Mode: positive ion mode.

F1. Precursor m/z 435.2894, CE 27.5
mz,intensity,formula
95.0860,266,C7H11+
105.0703,279,C8H9+
119.0858,320,C9H11+
131.0857,367,C10H11+
143.0857,244,C11H11+
145.1012,667,C11H13+
157.1012,254,C12H13+
187.1482,999,C14H19+
199.1482,226,
435.2891,875,C29H39O3+ (precursor)
Annotation?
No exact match. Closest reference: a known compound, CC(C)=CC1CC(C2CCC3(C)C4=CCC5C(C)(C)C(O)CCC5(C)C4CC(C=O)=C23)C(O)O1 ([M+H-2H2O]+ 433.3101), shifted by +1.9793 (+O -CH2). (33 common, 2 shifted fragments) That gives C29H39O3+. The scaffold is a hypothesis.

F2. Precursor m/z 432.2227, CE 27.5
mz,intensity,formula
71.0499,482,C4H7O+
79.0550,520,C6H7+
85.0290,470,C4H5O2+
91.0548,918,C7H7+
95.0497,817,C6H7O+
109.0288,547,C6H5O2+
117.0702,495,C9H9+
128.0622,647,C10H8+•
129.0701,999,C10H9+
271.0599,685,
Identity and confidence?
C20H34NO9+; most likely C20H30O9 as [M+NH4]+. No structure assigned.

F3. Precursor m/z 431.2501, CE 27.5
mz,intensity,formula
55.0551,91,C4H7+
72.0816,999,C4H10N+
84.0451,217,C4H6NO+
86.0970,439,C5H12N+
102.0554,137,C4H8NO2+
189.1234,274,C8H17N2O3+
197.1285,105,C10H17N2O2+
215.1391,369,C10H19N2O3+
225.1236,62,C11H17N2O3+
243.1340,294,C11H19N2O4+
Identity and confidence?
C19H35N4O7+; most likely C19H34N4O7 as [M+H]+. No structure assigned.

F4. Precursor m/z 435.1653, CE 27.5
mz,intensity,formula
107.0496,220,C7H7O+
145.0651,200,C10H9O+
161.0600,138,C10H9O2+
167.0705,564,C9H11O3+
181.0497,592,C9H9O4+
218.0571,157,C12H10O4+•
221.0806,190,C12H13O4+
233.0810,918,C13H13O4+
263.0921,153,C14H15O5+
417.1546,999,C22H25O8+ (H2O lost)
Identity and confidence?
C22H27O9+; most likely C22H26O9 as [M+H]+. No structure assigned.
Ranked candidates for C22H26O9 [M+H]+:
Ciwujiatone, COc1cc(C(=O)C2COC(c3cc(OC)c(O)c(OC)c3)C2CO)cc(OC)c1O 45%
COc1cc(C2OCC3C2COC3(O)c2cc(OC)c(O)c(OC)c2)cc(OC)c1O (in silico) 3%
not listed 52%

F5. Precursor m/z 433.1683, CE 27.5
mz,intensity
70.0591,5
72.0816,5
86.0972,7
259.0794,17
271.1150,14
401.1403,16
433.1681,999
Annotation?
No annotation.

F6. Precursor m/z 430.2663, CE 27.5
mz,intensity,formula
72.0816,653,C4H10N+
84.0451,280,C4H6NO+
84.0815,132,C5H10N+
86.0971,999,C5H12N+
130.0501,579,C5H8NO3+
143.1181,387,C7H15N2O+
147.0765,693,C5H11N2O3+
171.1130,294,C8H15N2O2+
258.1491,220,C16H20NO2+
260.1607,609,C11H22N3O4+
What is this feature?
C19H36N5O6+; most likely C19H35N5O6 as [M+H]+. No structure assigned.

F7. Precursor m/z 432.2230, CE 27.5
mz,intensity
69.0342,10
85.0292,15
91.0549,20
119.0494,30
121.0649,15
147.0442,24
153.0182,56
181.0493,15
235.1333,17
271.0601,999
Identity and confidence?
Unassigned.

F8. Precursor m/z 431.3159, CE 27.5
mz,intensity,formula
81.0706,705,C6H9+
93.0705,700,C7H9+
95.0861,934,C7H11+
107.0860,871,C8H11+
119.0859,798,C9H11+
121.1014,888,C9H13+
133.1014,687,C10H13+
135.1169,729,C10H15+
367.2997,999,C26H39O+ (CH2O2 + H2O lost)
413.3065,720,C27H41O3+ (H2O lost)
Which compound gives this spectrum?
Ion formula C27H43O4+; adduct and structure open.

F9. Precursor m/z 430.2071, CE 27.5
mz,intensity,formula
71.0500,628,C4H7O+
79.0549,762,C6H7+
85.0290,594,C4H5O2+
85.0654,559,C5H9O+
91.0547,454,C7H7+
97.0654,935,C6H9O+
115.0546,532,C9H7+
119.0494,464,C8H7O+
128.0623,999,C10H8+•
215.1066,971,C14H15O2+
Best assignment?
Ion formula C20H32NO9+; adduct and structure open. Likely class: Fatty Acyls.

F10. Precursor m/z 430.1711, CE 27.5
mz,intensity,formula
69.0343,285,C4H5O+
81.0342,363,C5H5O+
85.0291,999,C4H5O2+
87.0083,318,C3H3O3+
97.0289,375,C5H5O2+
105.0187,305,C3H5O4+
109.0288,335,C6H5O2+
127.0392,710,C6H7O3+
145.0497,364,C6H9O4+
159.0289,259,C6H7O5+
What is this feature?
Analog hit: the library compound | Cc1cc(OC2OC(COC(=O)CC(=O)O)C(O)C(O)C2O)c(C(C)C)cc1O | [M+NH4]+ | delta -2.0157 | -H2. 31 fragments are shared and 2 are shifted. Likely C19H24O10, observed as [M+NH4]+.

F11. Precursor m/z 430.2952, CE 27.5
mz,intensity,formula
91.0549,999,C7H7+
93.0705,54,C7H9+
97.0291,47,C5H5O2+
108.0813,213,C7H10N+
121.1014,67,C9H13+
123.0445,56,C7H7O2+
149.0965,48,C10H13O+
246.1855,98,C16H24NO+
264.1960,146,C16H26NO2+
342.2070,69,C21H28NO3+ (C5H12O lost)
Best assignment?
Ion formula C26H40NO4+; adduct and structure open.

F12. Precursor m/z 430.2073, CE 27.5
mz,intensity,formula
69.0342,451,C4H5O+
71.0499,654,C4H7O+
79.0549,753,C6H7+
85.0291,873,C4H5O2+
86.0971,647,
91.0547,563,C7H7+
97.0653,799,C6H9O+
115.0544,550,C9H7+
128.0623,999,C10H8+•
215.1071,795,C14H15O2+
What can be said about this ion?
Ion formula C20H32NO9+; adduct and structure open.

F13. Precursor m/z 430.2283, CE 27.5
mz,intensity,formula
63.0449,251,C2H7O2+
69.0343,357,C4H5O+
73.0292,867,C3H5O2+
85.0291,741,C4H5O2+
97.0289,649,C5H5O2+
115.0393,343,C5H7O3+
119.1070,999,C6H15O2+
127.0391,291,C6H7O3+
133.0497,371,C5H9O4+
145.0496,364,C6H9O4+
Best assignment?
C17H36NO11+; most likely C17H32O11 as [M+NH4]+. No structure assigned.

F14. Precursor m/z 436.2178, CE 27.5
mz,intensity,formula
71.0500,146,C4H7O+
79.0549,62,C6H7+
81.0706,166,C6H9+
85.0291,56,C4H5O2+
93.0705,157,C7H9+
107.0859,103,C8H11+
135.1170,183,C10H15+
153.1275,999,C10H17O+
181.0496,61,C9H9O4+
418.1576,55,
Best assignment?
C19H34NO10+; most likely C19H30O10 as [M+NH4]+. No structure assigned.

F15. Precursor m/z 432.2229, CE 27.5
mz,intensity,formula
71.0500,750,C4H7O+
79.0549,807,C6H7+
85.0291,548,C4H5O2+
91.0547,922,C7H7+
95.0497,999,C6H7O+
109.0289,529,C6H5O2+
115.0549,478,C9H7+
117.0704,565,C9H9+
128.0621,798,C10H8+•
129.0702,972,C10H9+
Identity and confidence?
C20H34NO9+; most likely C20H30O9 as [M+NH4]+. No structure assigned.

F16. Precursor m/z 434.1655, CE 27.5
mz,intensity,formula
60.0453,999,C2H6NO+
69.0343,102,C4H5O+
85.0291,186,C4H5O2+
90.0556,161,C3H8NO2+
97.0290,77,C5H5O2+
132.0657,76,C5H10NO3+
177.0547,61,C10H9O3+
236.0918,104,C12H14NO4+
272.1129,643,C12H18NO6+
434.1658,309,C18H28NO11+ (precursor)
Annotation?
C18H28NO11+; most likely C18H27NO11 as [M+H]+. No structure assigned.

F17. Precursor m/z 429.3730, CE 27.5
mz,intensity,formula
81.0707,391,C6H9+
93.0705,303,C7H9+
95.0861,672,C7H11+
107.0860,483,C8H11+
109.1017,417,C8H13+
121.1014,551,C9H13+
123.1172,340,C9H15+
177.1640,730,C13H21+
411.3625,999,C29H47O+ (H2O lost)
429.3734,381,C29H49O2+ (precursor)
What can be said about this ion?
Ion formula C29H49O2+; adduct and structure open.

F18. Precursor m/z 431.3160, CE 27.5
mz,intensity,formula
81.0706,461,C6H9+
93.0705,417,C7H9+
95.0861,999,C7H11+
107.0860,477,C8H11+
109.1016,522,C8H13+
121.1015,507,C9H13+
135.1169,398,C10H15+
183.1018,376,C10H15O3+
191.1797,373,C14H23+
431.3161,676,C27H43O4+ (precursor)
Identity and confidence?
Ion formula C27H43O4+; adduct and structure open.

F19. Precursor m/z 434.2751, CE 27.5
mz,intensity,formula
69.0343,136,C4H5O+
73.0293,235,C3H5O2+
85.0291,241,C4H5O2+
97.0292,158,C5H5O2+
105.0704,999,C8H9+
133.1013,144,C10H13+
167.0706,131,C9H11O3+
181.0498,128,C9H9O4+
219.1745,112,C15H23O+
233.0805,112,C13H13O4+
Annotation?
C21H40NO8+; most likely C21H36O8 as [M+NH4]+. No structure assigned.

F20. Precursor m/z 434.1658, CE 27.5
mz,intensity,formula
60.0453,999,C2H6NO+
69.0343,118,C4H5O+
85.0290,192,C4H5O2+
90.0555,161,C3H8NO2+
97.0289,101,C5H5O2+
132.0657,80,C5H10NO3+
236.0917,104,C12H14NO4+
263.0602,143,
272.1128,642,C12H18NO6+
434.1658,289,C18H28NO11+ (precursor)
Annotation?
C18H28NO11+; most likely C18H27NO11 as [M+H]+. No structure assigned.

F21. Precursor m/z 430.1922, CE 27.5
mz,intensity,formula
59.0500,298,C3H7O+
70.0659,159,
73.0293,247,C3H5O2+
84.0814,122,
85.0291,233,C4H5O2+
87.0447,485,C4H7O2+
91.0586,141,
97.0289,169,C5H5O2+
101.0602,999,C5H9O2+
119.0706,967,C5H11O3+
Annotation?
C16H32NO12+; most likely C16H28O12 as [M+NH4]+. No structure assigned.
Ranked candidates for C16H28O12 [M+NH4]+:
COC(=O)CC(C)OC1OC(COC2OCC(O)C(O)C2O)C(O)C(O)C1O (in silico) 13%
not listed 87%

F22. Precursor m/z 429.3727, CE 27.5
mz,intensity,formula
57.0708,157,C4H9+
71.0863,113,C5H11+
137.0961,90,C9H13O+
149.0961,113,C10H13O+
163.1118,203,C11H15O+
165.0911,999,C10H13O2+
177.0912,105,C11H13O2+
191.1065,85,C12H15O2+
205.1224,95,C13H17O2+
429.3729,271,C29H49O2+ (precursor)
Annotation?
Ion formula C29H49O2+; adduct and structure open.
Ranked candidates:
Cc1c(C)c2c(c(C)c1O)C=CC(C)(CCCC(C)CCCC(C)CCCC(C)C)O2 as [M+H]+ 12%
Tocopherylquinone, CC1=C(C)C(=O)C(CCC(C)(O)CCCC(C)CCCC(C)CCCC(C)C)=C(C)C1=O as [M+H-H2O]+ 9%
Cc1c(C)c2c(c(C)c1O)CCC(C)(CCCC(C)CCCC(C)CCCC(C)(C)O)O2 as [M+H-H2O]+ 4%
13-hydroxy-alpha-tocopherol, Cc1c(C)c2c(c(C)c1O)CCC(C)(CCCC(C)CCCC(C)CCCC(C)CO)O2 as [M+H-H2O]+ 3%
not listed 72%

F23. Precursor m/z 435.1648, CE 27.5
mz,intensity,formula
100.1127,96,
107.0496,174,C7H7O+
167.0704,506,C9H11O3+
172.0522,121,C11H8O2+•
181.0495,999,C9H9O4+
218.0568,92,
233.0808,643,C13H13O4+
263.0923,100,C14H15O5+
387.1441,103,C21H23O7+ (CH4O2 lost)
417.1539,287,
What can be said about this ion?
C22H27O9+; most likely C22H26O9 as [M+H]+. No structure assigned.
Ranked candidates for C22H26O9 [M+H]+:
Ciwujiatone, COc1cc(C(=O)C2COC(c3cc(OC)c(O)c(OC)c3)C2CO)cc(OC)c1O 45%
not listed 55%

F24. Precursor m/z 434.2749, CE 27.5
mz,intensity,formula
69.0342,123,C4H5O+
73.0291,247,C3H5O2+
85.0291,218,C4H5O2+
97.0289,169,C5H5O2+
105.0703,999,C8H9+
133.1013,112,C10H13+
167.0706,170,C9H11O3+
181.0499,146,C9H9O4+
189.0914,97,C12H13O2+
233.0810,150,C13H13O4+
What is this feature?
C21H40NO8+; most likely C21H36O8 as [M+NH4]+. No structure assigned.

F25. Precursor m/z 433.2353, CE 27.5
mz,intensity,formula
67.0551,500,C5H7+
79.0550,342,C6H7+
81.0706,595,C6H9+
93.0705,464,C7H9+
95.0861,445,C7H11+
98.9847,999,H4O4P+
107.0860,346,C8H11+
261.2215,543,C18H29O+
271.0602,511,
335.2581,390,C21H35O3+ (H3PO4 lost)
Identity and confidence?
C21H38O7P+; most likely C21H37O7P as [M+H]+. No structure assigned. Likely class: Glycerophospholipids.

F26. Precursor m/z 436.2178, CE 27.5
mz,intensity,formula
69.0343,668,C4H5O+
73.0292,787,C3H5O2+
85.0290,999,C4H5O2+
93.0704,559,C7H9+
97.0289,619,C5H5O2+
107.0860,612,C8H11+
125.0962,477,C8H13O+
127.0392,483,C6H7O3+
135.1170,413,C10H15+
145.0496,372,C6H9O4+
Which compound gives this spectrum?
C19H34NO10+; most likely C19H30O10 as [M+NH4]+. No structure assigned. Likely class: Prenol lipids.
Ranked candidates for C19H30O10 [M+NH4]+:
CC(C)C1=CC(OC2OC(COC(=O)CC(=O)O)C(O)C(O)C2O)C(C)(O)CC1 9%
CC(C)C1=C(OC2OC(COC(=O)CC(=O)O)C(O)C(O)C2O)CC(C)(O)CC1 6%
not listed 85%

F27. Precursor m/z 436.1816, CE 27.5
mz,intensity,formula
69.0343,36,
73.0292,97,C3H5O2+
85.0291,76,C4H5O2+
97.0290,46,C5H5O2+
107.0496,999,C7H7O+
111.0445,47,C6H7O2+
139.0390,104,C7H7O3+
145.0496,40,C6H9O4+
171.0652,108,C8H11O4+
436.1859,46,C18H30NO11+ (precursor)
Annotation?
C18H30NO11+; most likely C18H26O11 as [M+NH4]+. No structure assigned.
Ranked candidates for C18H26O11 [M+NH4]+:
OCc1ccccc1OC1OC(COC2OCC(O)(CO)C2O)C(O)C(O)C1O 7%
OCc1ccc(OC2OC(COC3OCC(O)(CO)C3O)C(O)C(O)C2O)cc1 7%
OCC1(O)COC(OCC2OC(OCc3ccc(O)cc3)C(O)C(O)C2O)C1O 6%
OCC1OC(OCc2ccc(O)cc2)C(O)C(O)C1(O)C1OCC(O)(CO)C1O 4%
not listed 76%

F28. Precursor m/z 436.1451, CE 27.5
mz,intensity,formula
69.0343,344,C4H5O+
81.0342,347,C5H5O+
85.0291,999,C4H5O2+
87.0083,415,C3H3O3+
109.0287,389,C6H5O2+
127.0391,605,C6H7O3+
139.0390,457,C7H7O3+
145.0496,337,C6H9O4+
171.0652,647,C8H11O4+
195.0655,342,C10H11O4+
Which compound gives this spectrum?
Ion formula C17H26NO12+; adduct and structure open.

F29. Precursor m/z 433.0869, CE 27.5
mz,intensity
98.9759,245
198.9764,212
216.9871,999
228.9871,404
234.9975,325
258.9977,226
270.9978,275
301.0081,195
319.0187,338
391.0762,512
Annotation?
Unknown.

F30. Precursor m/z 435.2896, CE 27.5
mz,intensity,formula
81.0706,273,C6H9+
91.0549,280,C7H7+
93.0705,323,C7H9+
105.0704,487,C8H9+
107.0861,319,C8H11+
109.0653,999,C7H9O+
119.0858,427,C9H11+
145.1013,295,C11H13+
157.1015,355,C12H13+
435.2870,261,C29H39O3+ (precursor)
What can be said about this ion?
Ion formula C29H39O3+; adduct and structure open.

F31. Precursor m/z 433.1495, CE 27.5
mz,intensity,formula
85.0291,149,C4H5O2+
105.0703,180,C8H9+
107.0496,175,C7H7O+
161.0598,131,C10H9O2+
167.0705,229,C9H11O3+
181.0496,999,C9H9O4+
193.0860,152,C11H13O3+
221.0809,353,C12H13O4+
249.0758,200,C13H13O5+
403.1386,625,C21H23O8+ (CH2O lost)
Which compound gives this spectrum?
C22H25O9+; most likely C22H24O9 as [M+H]+. No structure assigned.
Ranked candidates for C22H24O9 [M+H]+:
C=C(C(=O)c1cc(OC)c(O)c(OC)c1)C(CO)C(=O)c1cc(OC)c(O)c(OC)c1 18%
COc1cc(C2OC(=O)C3C(c4cc(OC)c(O)c(OC)c4)OCC23)cc(OC)c1O (in silico) 9%
not listed 73%

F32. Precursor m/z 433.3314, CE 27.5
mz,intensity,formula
81.0706,929,C6H9+
93.0705,717,C7H9+
95.0861,907,C7H11+
105.0704,575,C8H9+
107.0859,836,C8H11+
109.1016,588,C8H13+
121.1015,975,C9H13+
135.1170,692,C10H15+
271.0602,624,
415.3208,999,C27H43O3+ (H2O lost)
What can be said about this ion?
Ion formula C27H45O4+; adduct and structure open. Likely class: Steroids and steroid derivatives.

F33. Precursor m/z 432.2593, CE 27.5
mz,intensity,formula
86.0971,151,
105.0704,200,C8H9+
119.0858,439,C9H11+
133.1013,132,C10H13+
147.1169,186,C11H15+
157.1013,519,C12H13+
189.1638,236,C14H21+
217.1588,999,C15H21O+
235.1694,332,C15H23O2+
270.0761,226,
Best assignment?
C21H38NO8+; most likely C21H34O8 as [M+NH4]+. No structure assigned.

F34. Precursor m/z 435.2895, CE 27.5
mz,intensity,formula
81.0706,245,C6H9+
91.0549,222,C7H7+
93.0705,262,C7H9+
95.0861,278,C7H11+
105.0704,319,C8H9+
109.0652,999,C7H9O+
119.0858,278,C9H11+
133.1013,226,C10H13+
151.0755,230,C9H11O2+
435.2882,287,C29H39O3+ (precursor)
What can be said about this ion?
Ion formula C29H39O3+; adduct and structure open.

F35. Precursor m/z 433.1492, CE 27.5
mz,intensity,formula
79.0549,108,C6H7+
107.0495,200,C7H7O+
161.0599,127,C10H9O2+
167.0704,259,C9H11O3+
181.0495,999,C9H9O4+
193.0860,129,C11H13O3+
221.0808,346,C12H13O4+
249.0756,193,C13H13O5+
271.0600,326,C15H11O5+
403.1385,603,C21H23O8+ (CH2O lost)
Annotation?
C22H25O9+; most likely C22H24O9 as [M+H]+. No structure assigned.
Ranked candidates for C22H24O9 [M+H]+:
C=C(C(=O)c1cc(OC)c(O)c(OC)c1)C(CO)C(=O)c1cc(OC)c(O)c(OC)c1 18%
COc1cc(C2OC(=O)C3C(c4cc(OC)c(O)c(OC)c4)OCC23)cc(OC)c1O (in silico) 9%
not listed 73%

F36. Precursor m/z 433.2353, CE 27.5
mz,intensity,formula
67.0551,655,C5H7+
79.0550,336,C6H7+
81.0706,687,C6H9+
93.0705,480,C7H9+
95.0862,567,C7H11+
98.9847,999,H4O4P+
107.0860,382,C8H11+
261.2215,522,C18H29O+
271.0601,390,
335.2582,818,C21H35O3+ (H3PO4 lost)
What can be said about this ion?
C21H38O7P+; most likely C21H37O7P as [M+H]+. No structure assigned.

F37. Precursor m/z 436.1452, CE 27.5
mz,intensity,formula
65.0395,109,C5H5+
85.0290,169,C4H5O2+
97.0290,74,C5H5O2+
107.0496,131,C7H7O+
111.0445,391,C6H7O2+
127.0390,111,C6H7O3+
139.0390,999,C7H7O3+
163.0390,133,C9H7O3+
171.0653,965,C8H11O4+
195.0662,90,C10H11O4+
What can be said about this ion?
Ion formula C17H26NO12+; adduct and structure open.

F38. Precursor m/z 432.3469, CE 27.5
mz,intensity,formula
69.0708,517,C5H9+
81.0706,443,C6H9+
95.0860,528,C7H11+
107.0860,639,C8H11+
109.1014,390,C8H13+
119.0858,442,C9H11+
121.1016,467,C9H13+
133.1015,450,C10H13+
217.1952,549,C16H25+
397.3105,999,C27H41O2+ (H2O + NH3 lost)
Which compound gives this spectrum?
C27H46NO3+; most likely C27H42O3 as [M+NH4]+. No structure assigned.

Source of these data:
Study organism: Platycodon grandiflorus
Acquired on: Q Exactive
Project: Reference metabolome of Platycodon grandiflorus, several tissues, redundant spectra removed
